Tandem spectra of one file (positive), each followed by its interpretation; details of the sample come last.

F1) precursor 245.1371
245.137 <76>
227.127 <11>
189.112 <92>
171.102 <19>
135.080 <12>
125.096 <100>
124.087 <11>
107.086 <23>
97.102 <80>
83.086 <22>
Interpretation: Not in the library, but it fragments like Diethyl 2-methyl-3-oxosuccinate (CCOC(=O)C(=O)C(C)C(=O)OCC) offset by +42.0470 = +C3H6. 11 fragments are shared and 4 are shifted. That gives C12H20O5 ([M+H]+). The scaffold is a hypothesis. Eluted at 238 s.
Peaks: 83.086 = C6H11+; 97.102 = C7H13+; 107.086 = C8H11+; 125.096 = C8H13O+; 135.080 = C9H11O+; 171.102 = C9H15O3+; 189.112 = C9H17O4+; 245.137 = C12H21O5+ precursor

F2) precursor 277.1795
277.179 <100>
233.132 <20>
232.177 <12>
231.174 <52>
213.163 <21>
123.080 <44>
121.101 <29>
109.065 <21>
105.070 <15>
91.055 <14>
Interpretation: The ion is C17H25O3+. Confidence 1.00. Eluted at 239 s.
Peaks: 91.055 = C7H7+; 105.070 = C8H9+; 109.065 = C7H9O+; 121.101 = C9H13+; 123.080 = C8H11O+; 213.163 = C16H21+; 231.174 = C16H23O+; 277.179 = C17H25O3+ precursor

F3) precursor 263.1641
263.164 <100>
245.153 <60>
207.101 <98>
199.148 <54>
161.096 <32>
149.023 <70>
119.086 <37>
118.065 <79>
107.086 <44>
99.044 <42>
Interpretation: The ion is C16H23O3+. Confidence 1.00. Eluted at 237 s.
Peaks: 99.044 = C5H7O2+; 107.086 = C8H11+; 119.086 = C9H11+; 149.023 = C8H5O3+; 161.096 = C11H13O+; 199.148 = C15H19+; 207.101 = C12H15O3+; 245.153 = C16H21O2+; 263.164 = C16H23O3+ precursor

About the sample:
Listed for the study as a whole: Homo sapiens, environmental samples
Mass spectrometer: Orbitrap (Q-Exactive)
Study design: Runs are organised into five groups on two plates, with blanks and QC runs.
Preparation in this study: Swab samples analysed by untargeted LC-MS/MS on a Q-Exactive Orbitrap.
Sample: material: swab
